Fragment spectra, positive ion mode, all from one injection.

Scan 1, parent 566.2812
{"ms2": [[69.0350, 56, "C4H5O+"], [87.0459, 13], [101.0608, 7, "C5H9O2+"], [105.0536, 2], [119.0684, 13], [155.0703, 100, "C8H11O3+"], [173.0805, 18, "C8H13O4+"], [173.0934, 4], [187.0900, 3], [187.1052, 4], [205.1084, 13, "C9H17O5+"], [241.1085, 27, "C12H17O5+"], [259.1178, 27, "C12H19O6+"], [273.1339, 12, "C13H21O6+"], [291.1438, 23, "C13H23O7+"], [309.1008, 4], [327.1435, 11, "C16H23O7+"], [345.1519, 40, "C16H25O8+"], [377.1794, 34, "C17H29O9+ loss of C8H15NO4"], [413.1777, 3], [431.1777, 6, "C16H31O13+ loss of C9H13N"], [431.1959, 15], [445.2050, 5, "C21H33O10+ loss of C4H11NO3"], [463.2159, 40, "C21H35O11+ loss of C4H9NO2"], [549.2542, 25, "C25H41O13+ loss of NH3"], [549.2772, 3], [566.2741, 26]]}
Which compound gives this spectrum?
C25H44NO13+; most likely C25H40O13 as [M+NH4]+. No structure assigned. Elutes at 303 s.
Candidates for C25H40O13 [M+NH4]+, with the chance of each: COC(=O)CC(C)OC(=O)CC(C)OC(=O)CC(C)OC(=O)CC(C)OC(=O)CC(C)OC(=O)CC(C)O (in silico): 19% | none of these: 81%

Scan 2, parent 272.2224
{"ms2": [[67.0553, 18, "C5H7+"], [69.0393, 8], [84.9584, 5], [85.1010, 9, "C6H13+ loss of C9H17NO3"], [91.0514, 41], [93.0697, 14, "C7H9+ loss of C8H21NO3"], [95.0484, 15, "C6H7O+ loss of C9H23NO2"], [95.0863, 20, "C7H11+ loss of C8H19NO3"], [97.1029, 15, "C7H13+ loss of C8H17NO3"], [107.0838, 16], [119.0831, 49], [121.1002, 17, "C9H13+ loss of C6H17NO3"], [123.0803, 11, "C8H11O+ loss of C7H19NO2"], [135.0836, 12], [135.1135, 23], [137.1277, 18], [141.0706, 6], [145.1022, 42, "C11H13+ loss of C4H17NO3"], [149.1294, 24], [159.1160, 28, "C12H15+ loss of C3H15NO3"], [161.1308, 13], [173.1394, 7], [191.1828, 7], [201.1646, 78, "C15H21+ loss of H9NO3"], [219.1741, 100, "C15H23O+ loss of 2 H2O + NH3"], [228.1991, 45]]}
What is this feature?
Composition C15H30NO3+; not identified further. Elutes at 305 s.

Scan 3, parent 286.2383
{"ms2": [[41.0447, 25], [55.0224, 11], [55.0558, 27, "C4H7+"], [57.0722, 46], [67.0559, 52, "C5H7+"], [69.0703, 13, "C5H9+"], [77.0387, 8, "C6H5+"], [79.0554, 34, "C6H7+"], [81.0714, 61, "C6H9+"], [83.0480, 8, "C5H7O+"], [83.0830, 25], [85.0657, 54, "C5H9O+"], [91.0547, 35, "C7H7+ loss of C9H25NO3"], [93.0696, 27, "C7H9+ loss of C9H23NO3"], [95.0865, 44, "C7H11+ loss of C9H21NO3"], [97.1020, 35, "C7H13+ loss of C9H19NO3"], [105.0689, 19, "C8H9+ loss of C8H23NO3"], [107.0823, 29], [109.1015, 26, "C8H13+ loss of C8H19NO3"], [121.0912, 10], [121.1041, 24], [123.1172, 21, "C9H15+ loss of C7H17NO3"], [125.0974, 60, "C8H13O+ loss of C8H19NO2"], [133.1029, 30, "C10H13+ loss of C6H19NO3"], [135.1209, 22], [149.1369, 19], [171.1001, 8], [251.2009, 100, "C16H27O2+ loss of H2O + NH3"]]}
What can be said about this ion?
Composition C16H32NO3+; not identified further. Elutes at 314 s.

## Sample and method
Source given for the study: unidentified soil organisms
Acquired on: TripleTOF 5600
Material: soil
Method: positive mode, TripleTOF 5600
Dataset: Nitrogen deposition soil samples
Keywords: untargeted soil metabolomics
